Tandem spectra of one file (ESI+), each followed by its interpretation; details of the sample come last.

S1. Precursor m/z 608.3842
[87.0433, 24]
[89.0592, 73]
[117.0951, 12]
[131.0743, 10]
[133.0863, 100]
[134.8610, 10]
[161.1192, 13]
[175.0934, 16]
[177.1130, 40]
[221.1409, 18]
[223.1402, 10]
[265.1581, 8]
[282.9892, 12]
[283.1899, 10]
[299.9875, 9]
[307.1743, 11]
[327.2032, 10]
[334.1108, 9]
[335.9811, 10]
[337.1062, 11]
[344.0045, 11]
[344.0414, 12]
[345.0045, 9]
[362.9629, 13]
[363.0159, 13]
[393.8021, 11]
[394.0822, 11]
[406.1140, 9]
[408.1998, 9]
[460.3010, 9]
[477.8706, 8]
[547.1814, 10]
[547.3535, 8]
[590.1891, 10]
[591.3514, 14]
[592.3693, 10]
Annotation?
C26H54O14, seen as [M+NH4]+; assigned to HO-PEG13-OH, OCCOCCOCCOCCOCCOCCOCCOCCOCCOCCOCCOCCOCCO. Retention 3.6 min.
Candidates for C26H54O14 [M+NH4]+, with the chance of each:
HO-PEG13-OH, OCCOCCOCCOCCOCCOCCOCCOCCOCCOCCOCCOCCOCCO, p=98%
not listed, p=2%
Peak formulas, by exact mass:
m/z 87.0433 C4H7O2+
m/z 89.0592 C4H9O2+
m/z 133.0863 C6H13O3+
m/z 161.1192 C11H15N+•
m/z 177.1130 C8H17O4+
m/z 221.1409 C13H19NO2+•
m/z 265.1581 C19H21O+
m/z 283.1899 C16H27O4+
m/z 307.1743 C14H27O7+
m/z 327.2032 C14H31O8+

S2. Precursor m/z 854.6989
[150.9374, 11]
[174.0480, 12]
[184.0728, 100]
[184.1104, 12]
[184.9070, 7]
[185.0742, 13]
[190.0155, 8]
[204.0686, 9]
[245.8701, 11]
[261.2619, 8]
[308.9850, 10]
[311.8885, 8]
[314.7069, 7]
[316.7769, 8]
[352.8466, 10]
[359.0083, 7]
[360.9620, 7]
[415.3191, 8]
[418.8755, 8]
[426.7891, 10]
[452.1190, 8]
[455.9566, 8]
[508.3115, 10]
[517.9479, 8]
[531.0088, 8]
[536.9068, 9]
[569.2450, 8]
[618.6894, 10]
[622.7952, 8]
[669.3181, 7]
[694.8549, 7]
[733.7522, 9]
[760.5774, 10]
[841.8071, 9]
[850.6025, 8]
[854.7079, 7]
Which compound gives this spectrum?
Lipid: PC O-42:3 (C50H96NO7P, [M+H]+). Retention 8.0 min.
Peak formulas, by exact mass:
m/z 184.0728 C5H15NO4P+
m/z 184.1104 C6H19NO3P+
m/z 415.3191 C27H43O3+
m/z 618.6894 C43H88N+
m/z 854.7079 C50H97NO7P+ (precursor)

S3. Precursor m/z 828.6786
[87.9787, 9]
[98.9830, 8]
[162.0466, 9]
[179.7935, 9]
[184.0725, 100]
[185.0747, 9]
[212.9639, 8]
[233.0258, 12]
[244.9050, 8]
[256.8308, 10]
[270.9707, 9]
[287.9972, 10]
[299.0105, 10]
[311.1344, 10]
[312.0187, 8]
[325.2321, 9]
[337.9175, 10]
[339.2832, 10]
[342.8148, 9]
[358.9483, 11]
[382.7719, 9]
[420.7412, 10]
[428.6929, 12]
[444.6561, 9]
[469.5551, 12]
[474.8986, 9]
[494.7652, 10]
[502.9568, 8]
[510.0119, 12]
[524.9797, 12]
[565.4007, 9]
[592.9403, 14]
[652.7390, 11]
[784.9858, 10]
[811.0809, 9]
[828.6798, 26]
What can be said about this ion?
[M+H]+ of PC O-40:2, C48H94NO7P (rule-based lipid annotation). Retention 8.4 min.
Peak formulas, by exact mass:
m/z 98.9830 H4O4P+
m/z 184.0725 C5H15NO4P+
m/z 828.6798 C48H95NO7P+ (precursor)

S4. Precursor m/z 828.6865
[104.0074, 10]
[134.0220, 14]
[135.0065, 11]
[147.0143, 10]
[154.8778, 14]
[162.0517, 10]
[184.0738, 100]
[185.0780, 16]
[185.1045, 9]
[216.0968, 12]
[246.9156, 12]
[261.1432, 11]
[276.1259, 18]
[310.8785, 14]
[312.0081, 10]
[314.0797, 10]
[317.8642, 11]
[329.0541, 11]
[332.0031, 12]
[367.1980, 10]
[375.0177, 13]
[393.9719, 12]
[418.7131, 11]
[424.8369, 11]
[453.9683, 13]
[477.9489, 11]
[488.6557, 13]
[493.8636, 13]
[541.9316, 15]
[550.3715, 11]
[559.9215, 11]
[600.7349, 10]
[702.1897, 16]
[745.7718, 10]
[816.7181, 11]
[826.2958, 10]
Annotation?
Level 3: PC O-40:2 | C48H94NO7P | [M+H]+. Sum composition; the individual chains are not resolved. Retention 8.4 min.
Peak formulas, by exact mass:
m/z 184.0738 C5H15NO4P+

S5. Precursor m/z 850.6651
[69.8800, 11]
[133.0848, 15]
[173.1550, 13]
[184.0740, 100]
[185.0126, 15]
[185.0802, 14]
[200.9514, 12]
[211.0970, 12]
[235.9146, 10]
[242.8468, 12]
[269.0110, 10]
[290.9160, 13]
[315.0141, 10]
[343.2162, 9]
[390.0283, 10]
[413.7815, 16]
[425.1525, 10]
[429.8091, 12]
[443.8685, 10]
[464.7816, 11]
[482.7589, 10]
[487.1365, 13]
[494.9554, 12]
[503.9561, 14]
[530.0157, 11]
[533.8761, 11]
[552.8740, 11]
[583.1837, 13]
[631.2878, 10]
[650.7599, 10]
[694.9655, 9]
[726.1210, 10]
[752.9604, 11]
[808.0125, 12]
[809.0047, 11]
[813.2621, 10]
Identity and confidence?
ether phosphatidylcholine; PC O-42:5; C50H92NO7P; [M+H]+. Only the total of carbons and double bonds is known. Retention 8.5 min.
Peak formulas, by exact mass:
m/z 184.0740 C5H15NO4P+
m/z 211.0970 C11H15O4+

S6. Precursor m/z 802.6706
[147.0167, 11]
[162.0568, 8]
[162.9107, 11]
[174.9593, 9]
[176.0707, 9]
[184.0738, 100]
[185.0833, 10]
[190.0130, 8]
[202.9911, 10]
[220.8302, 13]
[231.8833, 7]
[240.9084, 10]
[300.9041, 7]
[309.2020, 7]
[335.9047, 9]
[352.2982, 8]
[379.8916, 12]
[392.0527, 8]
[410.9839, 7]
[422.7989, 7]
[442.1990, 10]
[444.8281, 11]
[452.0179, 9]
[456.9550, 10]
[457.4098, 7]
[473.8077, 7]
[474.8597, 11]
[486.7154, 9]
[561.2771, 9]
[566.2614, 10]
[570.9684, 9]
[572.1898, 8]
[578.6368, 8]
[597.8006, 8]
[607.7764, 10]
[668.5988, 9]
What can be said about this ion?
ether phosphatidylcholine; PC O-38:1; C46H92NO7P; [M+H]+. Only the total of carbons and double bonds is known. Retention 9.1 min.
Peak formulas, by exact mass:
m/z 176.0707 C10H10NO2+
m/z 184.0738 C5H15NO4P+
m/z 185.0833 C12H11NO+•
m/z 668.5988 C44H78NO3+

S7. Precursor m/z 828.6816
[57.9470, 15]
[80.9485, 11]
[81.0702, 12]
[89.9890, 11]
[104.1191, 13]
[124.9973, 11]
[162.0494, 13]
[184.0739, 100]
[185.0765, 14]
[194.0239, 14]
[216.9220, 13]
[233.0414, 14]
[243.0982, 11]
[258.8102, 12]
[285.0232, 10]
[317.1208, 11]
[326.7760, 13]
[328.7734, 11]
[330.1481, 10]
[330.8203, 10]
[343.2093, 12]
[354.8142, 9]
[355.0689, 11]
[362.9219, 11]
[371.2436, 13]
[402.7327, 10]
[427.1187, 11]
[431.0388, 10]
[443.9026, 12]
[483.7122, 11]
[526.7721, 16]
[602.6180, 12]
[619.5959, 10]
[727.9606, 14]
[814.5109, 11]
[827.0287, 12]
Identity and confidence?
Level 3: PC O-40:2 | C48H94NO7P | [M+H]+. Only the total of carbons and double bonds is known. Retention 9.9 min.
Peak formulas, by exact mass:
m/z 81.0702 C6H9+
m/z 184.0739 C5H15NO4P+
m/z 243.0982 C8H20O6P+

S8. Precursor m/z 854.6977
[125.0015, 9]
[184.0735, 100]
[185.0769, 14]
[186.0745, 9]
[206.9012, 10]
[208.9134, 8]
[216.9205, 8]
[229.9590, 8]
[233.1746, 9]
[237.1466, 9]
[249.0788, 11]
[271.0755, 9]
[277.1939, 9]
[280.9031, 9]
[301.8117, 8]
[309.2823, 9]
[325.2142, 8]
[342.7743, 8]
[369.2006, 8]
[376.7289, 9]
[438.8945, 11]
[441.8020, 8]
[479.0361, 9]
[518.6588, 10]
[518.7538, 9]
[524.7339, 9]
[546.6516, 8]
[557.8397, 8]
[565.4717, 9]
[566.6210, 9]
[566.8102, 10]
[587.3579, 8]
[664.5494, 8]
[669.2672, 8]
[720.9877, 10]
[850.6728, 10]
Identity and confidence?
Lipid: PC O-42:3 (C50H96NO7P, [M+H]+). Sum composition; the individual chains are not resolved. Retention 10.0 min.
Peak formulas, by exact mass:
m/z 184.0735 C5H15NO4P+
m/z 233.1746 C12H25O4+
m/z 565.4717 C35H66O3P+
m/z 566.6210 C38H80NO+

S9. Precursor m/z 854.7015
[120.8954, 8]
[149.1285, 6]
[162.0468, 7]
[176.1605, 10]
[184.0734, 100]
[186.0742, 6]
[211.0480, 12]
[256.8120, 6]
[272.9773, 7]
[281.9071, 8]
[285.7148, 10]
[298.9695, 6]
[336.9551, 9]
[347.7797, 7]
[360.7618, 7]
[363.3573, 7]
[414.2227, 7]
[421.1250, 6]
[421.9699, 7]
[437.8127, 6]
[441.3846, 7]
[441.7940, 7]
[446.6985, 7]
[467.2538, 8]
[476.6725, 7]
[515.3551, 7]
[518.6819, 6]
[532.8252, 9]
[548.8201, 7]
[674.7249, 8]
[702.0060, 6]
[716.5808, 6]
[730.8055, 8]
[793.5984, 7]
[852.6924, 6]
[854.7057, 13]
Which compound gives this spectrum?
[M+H]+ of PC O-42:3, C50H96NO7P (rule-based lipid annotation). Only the total of carbons and double bonds is known. Retention 10.2 min.
Peak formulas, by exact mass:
m/z 184.0734 C5H15NO4P+
m/z 467.2538 C25H40O6P+
m/z 854.7057 C50H97NO7P+ (precursor)

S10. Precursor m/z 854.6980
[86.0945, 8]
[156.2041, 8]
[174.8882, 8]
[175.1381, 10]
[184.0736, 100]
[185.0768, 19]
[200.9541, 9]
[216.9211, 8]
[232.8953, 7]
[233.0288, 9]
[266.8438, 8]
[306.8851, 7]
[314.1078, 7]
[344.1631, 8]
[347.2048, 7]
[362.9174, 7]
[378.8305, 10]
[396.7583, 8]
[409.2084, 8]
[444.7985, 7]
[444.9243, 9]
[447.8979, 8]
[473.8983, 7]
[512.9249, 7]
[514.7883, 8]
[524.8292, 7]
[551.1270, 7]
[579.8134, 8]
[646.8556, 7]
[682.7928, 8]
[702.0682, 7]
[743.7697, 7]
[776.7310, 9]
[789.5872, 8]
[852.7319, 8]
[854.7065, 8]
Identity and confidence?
Level 3: PC O-42:3 | C50H96NO7P | [M+H]+. Only the total of carbons and double bonds is known. Retention 13.3 min.
Peak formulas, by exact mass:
m/z 184.0736 C5H15NO4P+
m/z 854.7065 C50H97NO7P+ (precursor)

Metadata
Acquired on: maXis
Run details: run type: blank; method: C18 reversed-phase, positive ESI, maXis qTOF
Study: Cross Sectional CF Sputum Samples
